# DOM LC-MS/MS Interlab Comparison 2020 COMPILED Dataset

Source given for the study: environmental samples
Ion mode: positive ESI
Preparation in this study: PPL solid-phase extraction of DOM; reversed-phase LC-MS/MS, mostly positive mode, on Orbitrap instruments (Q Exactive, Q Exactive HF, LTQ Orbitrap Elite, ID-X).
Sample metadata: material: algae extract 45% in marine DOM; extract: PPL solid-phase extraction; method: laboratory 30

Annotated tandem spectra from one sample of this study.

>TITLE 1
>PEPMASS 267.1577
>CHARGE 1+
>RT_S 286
99.0435,12 C5H7O2+
107.0850,14 C8H11+
121.1005,15 C9H13+
123.0798,12 C8H11O+
125.0591,12 C7H9O2+
149.0954,23 C10H13O+
167.1057,29 C10H15O2+
189.1264,13 C13H17O+ (C2H6O3 lost)
191.1057,19 C12H15O2+ (C3H8O2 lost)
207.0999,12 C12H15O3+ (C3H8O lost)
209.1161,100 C12H17O3+ (C3H6O lost)
231.1364,13 C15H19O2+ (2 H2O lost)
249.1474,28 C15H21O3+ (H2O lost)
267.1586,33 precursor
$$$$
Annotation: The ion is C15H23O4+. (p = 1.00)

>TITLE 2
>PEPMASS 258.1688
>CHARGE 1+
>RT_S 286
95.0486,49 C6H7O+
109.0642,63 C7H9O+
111.0435,21 C6H7O2+
121.1005,25 C9H13+
141.0903,17 C8H13O2+
151.0746,64
165.0902,66 C10H13O2+ (C3H11NO2 lost)
167.0694,48
177.1266,14 C12H17O+ (CH7NO3 lost)
181.1213,22 C11H17O2+ (C2H7NO2 lost)
205.1213,22 C13H17O2+ (2 H2O + NH3 lost)
223.1316,100 C13H19O3+ (H2O + NH3 lost)
226.1057,14
241.1421,67 C13H21O4+ (NH3 lost)
$$$$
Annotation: C13H24NO4+; most likely C13H20O4 as [M+NH4]+. No structure assigned. (p = 0.95)

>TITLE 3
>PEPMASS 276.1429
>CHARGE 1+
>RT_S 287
107.0486,7 C7H7O+
153.0538,6
167.0694,100 C9H11O3+
227.0902,27 C11H15O5+ (CH7NO lost)
241.1057,17 C12H17O5+ (H2O + NH3 lost)
$$$$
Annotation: C12H22NO6+; most likely C12H18O6 as [M+NH4]+. No structure assigned. (p = 0.99)

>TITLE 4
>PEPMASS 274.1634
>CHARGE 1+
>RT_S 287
111.0434,16 C6H7O2+
113.0590,30 C6H9O2+
161.0952,30 C11H13O+
165.0902,74 C10H13O2+
179.1058,22 C11H15O2+ (C2H9NO3 lost)
189.0901,22 C12H13O2+ (CH11NO3 lost)
193.1215,35 C12H17O2+ (CH7NO3 lost)
207.1006,100 C12H15O3+ (CH9NO2 lost)
211.1317,17 C12H19O3+ (CH5NO2 lost)
214.0846,23
221.1161,84 C13H17O3+ (2 H2O + NH3 lost)
225.1109,23 C12H17O4+ (CH7NO lost)
239.1265,83 C13H19O4+ (H2O + NH3 lost)
257.1368,29 C13H21O5+ (NH3 lost)
$$$$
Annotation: The ion is C13H24NO5+. (p = 1.00)

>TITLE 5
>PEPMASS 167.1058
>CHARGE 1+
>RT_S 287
57.0335,5 C3H5O+
79.0538,4
84.9592,18
93.0694,6 C7H9+ (C3H6O2 lost)
95.0486,3
105.0694,4
107.0486,100 C7H7O+ (C3H8O lost)
107.0850,14 C8H11+ (C2H4O2 lost)
121.1005,7 C9H13+ (CH2O2 lost)
149.0954,13 C10H13O+ (H2O lost)
167.1058,6 precursor
$$$$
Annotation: The ion is C10H15O2+. Possibly formed in the source. (p = 1.00)

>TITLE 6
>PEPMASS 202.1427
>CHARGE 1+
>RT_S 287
57.0335,18 C3H5O+
93.0694,8 C7H9+
95.0486,4 C6H7O+
105.0694,7 C8H9+ (C2H11NO3 lost)
107.0850,22 C8H11+ (C2H9NO3 lost)
111.0798,4 C7H11O+ (C3H9NO2 lost)
121.1005,16 C9H13+ (CH7NO3 lost)
131.0850,4
139.1112,3
149.0954,71 C10H13O+ (2 H2O + NH3 lost)
167.1058,100 C10H15O2+ (H2O + NH3 lost)
185.1163,51 C10H17O3+ (NH3 lost)
$$$$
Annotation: C10H20NO3+; most likely C10H16O3 as [M+NH4]+. No structure assigned. (p = 0.97).
Candidates for C10H16O3 [M+NH4]+, with the chance of each: CC(=O)CCCCC1CCC(=O)O1 (in silico) (0.17) | CC(=O)CCC1CC(=O)OC1(C)C (0.03) | 6,6-dimethyl-5-(2-oxopropyl)oxan-2-one, CC(=O)CC1CCC(=O)OC1(C)C (0.03) | other (0.77)

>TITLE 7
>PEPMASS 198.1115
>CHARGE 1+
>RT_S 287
93.0695,4 C7H9+
110.0596,9 C6H8NO+ (C4H8O2 lost)
121.0641,4
124.0751,100 C7H10NO+ (C3H6O2 lost)
135.0796,5 C9H11O+ (CH5NO2 lost)
138.0906,26 C8H12NO+ (C2H4O2 lost)
139.0746,8 C8H11O2+ (C2H5NO lost)
152.1060,26 C9H14NO+ (CH2O2 lost)
153.0901,8 C9H13O2+ (CH3NO lost)
166.0854,14 C9H12NO2+ (CH4O lost)
167.0690,4
181.0847,6 C10H13O3+ (NH3 lost)
198.1113,60 precursor
$$$$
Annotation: C10H16NO3+; most likely C10H15NO3 as [M+H]+. No structure assigned. (p = 0.71)

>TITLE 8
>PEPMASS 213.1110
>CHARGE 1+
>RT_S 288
93.0694,18 C7H9+
101.0592,12 C5H9O2+
107.0850,15 C8H11+
109.1007,11 C8H13+
111.0798,11 C7H11O+
129.0539,11 C6H9O3+ (C5H8O lost)
135.0797,75 C9H11O+ (C2H6O3 lost)
139.0747,30 C8H11O2+ (C3H6O2 lost)
149.0953,11 C10H13O+ (CH2O2 + H2O lost)
153.0901,61 C9H13O2+ (C2H4O2 lost)
163.0744,11 C10H11O2+ (CH6O2 lost)
167.1058,10 C10H15O2+ (CH2O2 lost)
181.0849,100 C10H13O3+ (CH4O lost)
195.1005,13 C11H15O3+ (H2O lost)
$$$$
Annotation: The ion is C11H17O4+. (p = 1.00)

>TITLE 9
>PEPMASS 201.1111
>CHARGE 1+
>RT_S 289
81.0695,15 C6H9+
95.0850,18 C7H11+
105.0694,22 C8H9+ (C2H8O4 lost)
107.0850,10 C8H11+ (C2H6O4 lost)
109.0643,16 C7H9O+ (C3H8O3 lost)
123.0798,99 C8H11O+ (C2H6O3 lost)
133.0641,9 C9H9O+ (CH8O3 lost)
137.0591,29 C8H9O2+ (C2H8O2 lost)
141.0902,13 C8H13O2+ (C2H4O2 lost)
149.0953,21
151.0746,100 C9H11O2+ (CH6O2 lost)
167.1057,30
183.1008,14 C10H15O3+ (H2O lost)
185.1164,14
$$$$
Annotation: The ion is C10H17O4+. (p = 1.00)

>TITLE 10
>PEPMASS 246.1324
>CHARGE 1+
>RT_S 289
81.0695,9 C6H9+
109.0643,91 C7H9O+
111.0435,8 C6H7O2+
123.0798,14 C8H11O+
127.0747,3
141.0903,5 C8H13O2+
151.0746,4
169.0851,100 C9H13O3+ (C2H7NO2 lost)
183.1008,5 C10H15O3+ (CH5NO2 lost)
186.1480,6
187.0956,10 C9H15O4+ (C2H5NO lost)
193.1215,4
229.1058,16 C11H17O5+ (NH3 lost)
$$$$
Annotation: C11H20NO5+; most likely C11H16O5 as [M+NH4]+. No structure assigned. (p = 0.97)

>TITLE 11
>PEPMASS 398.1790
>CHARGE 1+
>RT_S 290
229.1212,17 C15H17O2+
257.1161,17 C16H17O3+
271.1318,21 C17H19O3+
289.1419,22 C17H21O4+
299.1267,22 C18H19O4+ (CH9NO4 lost)
303.1214,25 C17H19O5+ (C2H9NO3 lost)
317.1368,49 C18H21O5+ (CH7NO3 lost)
335.1472,43 C18H23O6+ (CH5NO2 lost)
345.1317,43 C19H21O6+ (2 H2O + NH3 lost)
345.1688,25
363.1420,100 C19H23O7+ (H2O + NH3 lost)
363.1796,25
381.1525,77 C19H25O8+ (NH3 lost)
398.1805,30 precursor
$$$$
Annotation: C19H28NO8+; most likely C19H24O8 as [M+NH4]+. No structure assigned. (p = 0.96)

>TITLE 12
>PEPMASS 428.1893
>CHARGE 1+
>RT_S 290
273.1108,26
287.1259,27 C17H19O4+
301.1416,26 C18H21O4+
315.1210,27 C18H19O5+
329.1363,31 C19H21O5+ (CH9NO4 lost)
333.1315,42 C18H21O6+ (C2H9NO3 lost)
347.1469,70 C19H23O6+ (CH7NO3 lost)
351.1417,27 C18H23O7+ (C2H7NO2 lost)
365.1592,48
375.1418,82 C20H23O7+ (2 H2O + NH3 lost)
379.1364,29 C19H23O8+ (CH7NO lost)
393.1141,25
393.1534,100 C20H25O8+ (H2O + NH3 lost)
411.1682,59
$$$$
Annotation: C20H30NO9+; most likely C20H26O9 as [M+NH4]+. No structure assigned. (p = 0.98)

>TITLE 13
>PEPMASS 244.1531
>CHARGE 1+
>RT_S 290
99.0435,7 C5H7O2+
111.0799,7 C7H11O+
113.0590,9 C6H9O2+
123.0798,16 C8H11O+
163.1107,6 C11H15O+ (CH7NO3 lost)
169.0850,100 C9H13O3+ (C3H9NO lost)
181.1213,7 C11H17O2+ (CH5NO2 lost)
191.1057,14 C12H15O2+ (2 H2O + NH3 lost)
209.1161,34 C12H17O3+ (H2O + NH3 lost)
227.1264,22 C12H19O4+ (NH3 lost)
$$$$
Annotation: The ion is C12H22NO4+. (p = 1.00)

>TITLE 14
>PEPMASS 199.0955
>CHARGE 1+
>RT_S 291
93.0694,16 C7H9+
95.0850,11 C7H11+
111.0435,9 C6H7O2+ (C4H8O2 lost)
111.0798,15 C7H11O+ (C3H4O3 lost)
121.0641,31 C8H9O+ (C2H6O3 lost)
121.1005,7 C9H13+ (CH2O4 lost)
123.0798,17 C8H11O+ (C2H4O3 lost)
135.0798,6 C9H11O+ (CH2O2 + H2O lost)
139.0747,100 C8H11O2+ (C2H4O2 lost)
149.0590,14 C9H9O2+ (CH6O2 lost)
153.0902,8 C9H13O2+ (CH2O2 lost)
167.0694,57 C9H11O3+ (CH4O lost)
181.0851,7 C10H13O3+ (H2O lost)
185.0799,35 C9H13O4+ (CH2 lost)
$$$$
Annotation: The ion is C10H15O4+. (p = 1.00)

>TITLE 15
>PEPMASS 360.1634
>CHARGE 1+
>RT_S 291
102.0544,36
149.0591,58 C9H9O2+
211.0936,26
247.0954,37 C14H15O4+
265.1051,42 C14H17O5+ (C2H9NO3 lost)
279.1213,47 C15H19O5+ (CH7NO3 lost)
293.1002,41 C15H17O6+ (CH9NO2 lost)
297.1327,56 C15H21O6+ (CH5NO2 lost)
307.1156,44 C16H19O6+ (2 H2O + NH3 lost)
307.1518,27
311.1105,44 C15H19O7+ (CH7NO lost)
325.1260,100 C16H21O7+ (H2O + NH3 lost)
325.1627,33
343.1363,41 C16H23O8+ (NH3 lost)
$$$$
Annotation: The ion is C16H26NO8+. (p = 1.00)

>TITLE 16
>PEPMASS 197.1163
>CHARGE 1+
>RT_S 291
95.0486,26 C6H7O+
95.0850,14 C7H11+
107.0850,13 C8H11+ (C3H6O3 lost)
109.1006,23 C8H13+ (C3H4O3 lost)
119.0849,14 C9H11+ (C2H6O3 lost)
123.0798,14 C8H11O+ (C3H6O2 lost)
123.1161,21 C9H15+ (C2H2O3 lost)
133.1005,17 C10H13+ (CH2O2 + H2O lost)
137.0592,17 C8H9O2+ (C3H8O lost)
137.0954,47 C9H13O+ (C2H4O2 lost)
151.1110,26 C10H15O+ (CH2O2 lost)
161.0951,14 C11H13O+ (2 H2O lost)
179.1057,100 C11H15O2+ (H2O lost)
197.1160,35 precursor
$$$$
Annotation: C11H17O3+; most likely C11H16O3 as [M+H]+. No structure assigned. (p = 0.75).
Candidates for C11H16O3 [M+H]+, with the chance of each: Loliolide, CC1(C)CC(O)CC2(C)OC(=O)C=C12 (0.14) | other (0.86)

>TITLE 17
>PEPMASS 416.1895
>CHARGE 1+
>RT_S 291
303.1208,35 C17H19O5+
317.1362,28 C18H21O5+ (CH9NO4 lost)
321.1313,42 C17H21O6+ (C2H9NO3 lost)
335.1093,28
335.1469,57 C18H23O6+ (CH7NO3 lost)
339.1413,28 C17H23O7+ (C2H7NO2 lost)
345.1302,28
349.1257,39 C18H21O7+ (CH9NO2 lost)
353.1574,48 C18H25O7+ (CH5NO2 lost)
363.1410,82 C19H23O7+ (2 H2O + NH3 lost)
367.1364,33 C18H23O8+ (CH7NO lost)
381.1133,44
381.1525,100 C19H25O8+ (H2O + NH3 lost)
399.1644,47
$$$$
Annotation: C19H30NO9+; most likely C19H26O9 as [M+NH4]+. No structure assigned. (p = 0.95)

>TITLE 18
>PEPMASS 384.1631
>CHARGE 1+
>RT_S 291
261.1104,21 C15H17O4+
275.1261,27 C16H19O4+
285.1464,26
289.1053,25 C16H17O5+ (C2H9NO3 lost)
303.1206,45 C17H19O5+ (CH7NO3 lost)
303.1573,32
321.1310,55 C17H21O6+ (CH5NO2 lost)
331.1154,34 C18H19O6+ (2 H2O + NH3 lost)
331.1524,37
349.1255,100 C18H21O7+ (H2O + NH3 lost)
349.1631,66
367.1359,68 C18H23O8+ (NH3 lost)
367.1736,44
384.1581,22
$$$$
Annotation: C18H26NO8+; most likely C18H22O8 as [M+NH4]+. No structure assigned. (p = 0.98)

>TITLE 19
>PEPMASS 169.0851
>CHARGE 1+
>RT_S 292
79.0537,3
81.0694,30 C6H9+ (C3H4O3 lost)
95.0486,6 C6H7O+ (C3H6O2 lost)
95.0850,6 C7H11+ (C2H2O3 lost)
109.0642,60 C7H9O+ (C2H4O2 lost)
111.0434,9 C6H7O2+ (C3H6O lost)
123.0797,100 C8H11O+ (CH2O2 lost)
123.1157,3
127.0746,6 C7H11O2+ (C2H2O lost)
137.0591,4 C8H9O2+ (CH4O lost)
141.0903,6 C8H13O2+ (CO lost)
151.0746,7 C9H11O2+ (H2O lost)
169.0853,21 precursor
$$$$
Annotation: The ion is C9H13O3+. (p = 1.00)

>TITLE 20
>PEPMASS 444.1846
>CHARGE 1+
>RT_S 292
59.0491,28 C3H7O+
89.0592,43 C4H9O2+
101.0592,66 C5H9O2+
117.0540,100 C5H9O3+
133.0852,31 C6H13O3+
331.1157,20 C18H19O6+
345.1314,18 C19H21O6+ (CH9NO4 lost)
349.1264,24 C18H21O7+ (C2H9NO3 lost)
363.1417,27 C19H23O7+ (CH7NO3 lost)
377.1207,20 C19H21O8+ (CH9NO2 lost)
381.1527,23 C19H25O8+ (CH5NO2 lost)
391.1320,30
409.1432,52
427.1549,18
$$$$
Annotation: C20H30NO10+; most likely C20H26O10 as [M+NH4]+. No structure assigned. (p = 0.96)

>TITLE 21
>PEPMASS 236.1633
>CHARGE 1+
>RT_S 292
101.0592,4 C5H9O2+
102.0624,3
111.0434,2
176.1424,6 C12H18N+ (C2H4O2 lost)
177.0902,2
194.0957,2
204.1373,56 C13H18NO+ (CH4O lost)
218.1157,3
236.1631,100 precursor
$$$$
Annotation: C14H22NO2+; most likely C14H21NO2 as [M+H]+. No structure assigned. (p = 0.93)

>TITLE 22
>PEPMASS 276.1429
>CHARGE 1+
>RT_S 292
111.0434,15 C6H7O2+
111.0798,23 C7H11O+
125.0954,20 C8H13O+
153.0901,22 C9H13O2+
171.1006,100 C9H15O3+
199.0963,15 C10H15O4+ (C2H7NO2 lost)
202.0603,13
209.0797,12 C11H13O4+ (CH9NO2 lost)
227.0897,10 C11H15O5+ (CH7NO lost)
231.1117,33
234.0863,21
241.1056,58 C12H17O5+ (H2O + NH3 lost)
248.0959,11
248.1380,16
$$$$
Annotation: C12H22NO6+; most likely C12H18O6 as [M+NH4]+. No structure assigned. (p = 0.93)

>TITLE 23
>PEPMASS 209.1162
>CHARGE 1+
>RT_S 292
93.0694,9 C7H9+
107.0849,9 C8H11+
109.0642,10 C7H9O+
119.0849,7 C9H11+ (C3H6O3 lost)
121.1004,11 C9H13+ (C3H4O3 lost)
131.0847,8 C10H11+ (C2H6O3 lost)
135.0798,7 C9H11O+ (C3H6O2 lost)
135.1161,7 C10H15+ (C2H2O3 lost)
145.1004,24 C11H13+ (CH2O2 + H2O lost)
149.0953,41 C10H13O+ (C2H4O2 lost)
163.1107,31 C11H15O+ (CH2O2 lost)
173.0951,9 C12H13O+ (2 H2O lost)
191.1055,38 C12H15O2+ (H2O lost)
209.1158,100 precursor
$$$$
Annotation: The ion is C12H17O3+. (p = 0.99)

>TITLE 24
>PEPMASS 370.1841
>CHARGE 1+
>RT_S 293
59.0490,13 C3H7O+
71.0488,19 C4H7O+
99.0435,23 C5H7O2+
117.0540,100 C5H9O3+
129.0539,28 C6H9O3+
275.1261,13 C16H19O4+ (C2H9NO3 lost)
289.1417,25 C17H21O4+ (CH7NO3 lost)
307.1162,16 C16H19O6+ (C2H9NO lost)
307.1521,20 C17H23O5+ (CH5NO2 lost)
317.1368,26 C18H21O5+ (2 H2O + NH3 lost)
335.1103,25
335.1470,53 C18H23O6+ (H2O + NH3 lost)
353.1201,20
353.1575,39 C18H25O7+ (NH3 lost)
$$$$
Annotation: C18H28NO7+; most likely C18H24O7 as [M+NH4]+. No structure assigned. (p = 0.92)

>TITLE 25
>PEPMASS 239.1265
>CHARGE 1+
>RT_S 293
95.0486,76 C6H7O+
111.0434,54 C6H7O2+
123.0797,75 C8H11O+
149.0589,59 C9H9O2+ (C4H10O2 lost)
161.0952,93 C11H13O+ (C2H6O3 lost)
163.0744,99 C10H11O2+ (C3H8O2 lost)
175.1108,83 C12H15O+ (CH2O2 + H2O lost)
179.0693,53 C10H11O3+ (C3H8O lost)
179.1055,100 C11H15O2+ (C2H4O2 lost)
181.0848,96 C10H13O3+ (C3H6O lost)
193.1213,96 C12H17O2+ (CH2O2 lost)
203.1055,65 C13H15O2+ (2 H2O lost)
207.1003,63 C12H15O3+ (CH4O lost)
221.1158,94 C13H17O3+ (H2O lost)
$$$$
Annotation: The ion is C13H19O4+. (p = 0.97)

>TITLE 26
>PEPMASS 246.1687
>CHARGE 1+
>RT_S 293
85.0643,13 C5H9O+
107.0849,25 C8H11+
109.0642,34 C7H9O+
123.1161,42 C9H15+
125.0954,8 C8H13O+
135.0797,55 C9H11O+
147.1161,7 C11H15+ (CH9NO4 lost)
165.1266,26 C11H17O+ (CH7NO3 lost)
169.0850,9 C9H13O3+ (C3H11NO lost)
175.1108,25 C12H15O+ (H9NO3 lost)
183.1370,38 C11H19O2+ (CH5NO2 lost)
193.1214,100 C12H17O2+ (2 H2O + NH3 lost)
211.1321,41 C12H19O3+ (H2O + NH3 lost)
229.1423,26 C12H21O4+ (NH3 lost)
$$$$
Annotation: The ion is C12H24NO4+. (p = 1.00)

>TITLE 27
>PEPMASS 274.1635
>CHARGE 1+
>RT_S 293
95.0486,29 C6H7O+
149.0589,24 C9H9O2+
161.0952,12 C11H13O+
165.0901,9 C10H13O2+
179.1056,7 C11H15O2+ (C2H9NO3 lost)
181.0849,9 C10H13O3+ (C3H11NO2 lost)
189.0899,11 C12H13O2+ (CH11NO3 lost)
193.1212,16 C12H17O2+ (CH7NO3 lost)
203.1055,6 C13H15O2+ (H9NO3 lost)
207.1004,100 C12H15O3+ (CH9NO2 lost)
221.1160,15 C13H17O3+ (2 H2O + NH3 lost)
225.1108,6 C12H17O4+ (CH7NO lost)
239.1264,28 C13H19O4+ (H2O + NH3 lost)
257.1369,16 C13H21O5+ (NH3 lost)
$$$$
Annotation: The ion is C13H24NO5+. (p = 1.00)

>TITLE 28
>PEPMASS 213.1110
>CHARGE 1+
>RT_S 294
93.0694,25 C7H9+
107.0849,32 C8H11+
109.0642,30 C7H9O+
111.0434,23 C6H7O2+
121.1004,18 C9H13+ (C2H4O4 lost)
135.0797,59 C9H11O+ (C2H6O3 lost)
139.0747,17 C8H11O2+ (C3H6O2 lost)
149.0953,43 C10H13O+ (CH2O2 + H2O lost)
151.1108,34 C10H15O+ (CH2O3 lost)
153.0901,85 C9H13O2+ (C2H4O2 lost)
167.1058,51 C10H15O2+ (CH2O2 lost)
177.0900,25 C11H13O2+ (2 H2O lost)
181.0849,100 C10H13O3+ (CH4O lost)
195.1006,36 C11H15O3+ (H2O lost)
$$$$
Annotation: The ion is C11H17O4+. (p = 1.00)

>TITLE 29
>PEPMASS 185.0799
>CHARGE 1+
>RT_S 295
97.0643,46 C6H9O+ (C3H4O3 lost)
111.0434,28 C6H7O2+ (C3H6O2 lost)
125.0590,100 C7H9O2+ (C2H4O2 lost)
143.0696,4
153.0538,28 C8H9O3+ (CH4O lost)
157.0852,5 C8H13O3+ (CO lost)
$$$$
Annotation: The ion is C9H13O4+. (p = 1.00)

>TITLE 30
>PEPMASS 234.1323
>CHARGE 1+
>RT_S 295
97.0643,9 C6H9O+
99.0436,4
111.0435,11 C6H7O2+
125.0591,62 C7H9O2+
143.0696,10 C7H11O3+ (C3H9NO2 lost)
153.0538,100 C8H9O3+ (C2H11NO2 lost)
157.0851,32 C8H13O3+ (C2H7NO2 lost)
185.0799,57 C9H13O4+ (CH7NO lost)
216.1005,4
217.1052,4
$$$$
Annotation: C10H20NO5+; most likely C10H16O5 as [M+NH4]+. No structure assigned. (p = 0.99).
Candidates for C10H16O5 [M+NH4]+, with the chance of each: dimethyl 3-acetylhexanedioate, COC(=O)CCC(CC(=O)OC)C(C)=O (0.07) | dimethyl 4-oxooctanedioate, COC(=O)CCCC(=O)CCC(=O)OC (0.04) | other (0.89)

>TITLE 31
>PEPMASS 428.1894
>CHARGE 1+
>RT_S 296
135.0796,23 C9H11O+
315.1208,32 C18H19O5+
329.1362,32 C19H21O5+ (CH9NO4 lost)
333.1313,37 C18H21O6+ (C2H9NO3 lost)
347.1467,57 C19H23O6+ (CH7NO3 lost)
351.1414,22 C18H23O7+ (C2H7NO2 lost)
357.1307,22 C20H21O6+ (H9NO3 lost)
361.1257,26 C19H21O7+ (CH9NO2 lost)
365.1580,47 C19H25O7+ (CH5NO2 lost)
375.1416,53 C20H23O7+ (2 H2O + NH3 lost)
379.1375,25 C19H23O8+ (CH7NO lost)
393.1131,21
393.1524,100 C20H25O8+ (H2O + NH3 lost)
411.1634,48 C20H27O9+ (NH3 lost)
$$$$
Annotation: C20H30NO9+; most likely C20H26O9 as [M+NH4]+. No structure assigned. (p = 0.97)

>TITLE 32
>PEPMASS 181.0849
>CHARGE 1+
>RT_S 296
55.0179,31 C3H3O+
79.0538,10 C6H7+
91.0537,12 C7H7+ (C3H6O3 lost)
93.0694,22 C7H9+ (C3H4O3 lost)
107.0849,33 C8H11+ (C2H2O3 lost)
111.0434,17 C6H7O2+ (C4H6O lost)
117.0692,13 C9H9+ (CH2O2 + H2O lost)
121.0641,17 C8H9O+ (C2H4O2 lost)
121.1004,19
125.0954,100 C8H13O+ (C2O2 lost)
135.0797,38 C9H11O+ (CH2O2 lost)
153.0901,80 C9H13O2+ (CO lost)
163.0744,12 C10H11O2+ (H2O lost)
181.0848,71 precursor
$$$$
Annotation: The ion is C10H13O3+. (p = 1.00)

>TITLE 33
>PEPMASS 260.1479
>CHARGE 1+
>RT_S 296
86.0959,72
87.0992,41
113.0590,35 C6H9O2+
119.0849,21 C9H11+
129.0539,31 C6H9O3+
146.1168,22
147.0796,61 C10H11O+
147.1205,27
165.0901,100 C10H13O2+ (C2H9NO3 lost)
183.1007,27 C10H15O3+ (C2H7NO2 lost)
193.0851,27 C11H13O3+ (CH9NO2 lost)
211.0953,36 C11H15O4+ (CH7NO lost)
229.1058,93 C11H17O5+ (CH5N lost)
243.1215,50 C12H19O5+ (NH3 lost)
$$$$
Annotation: The ion is C12H22NO5+. (p = 1.00)
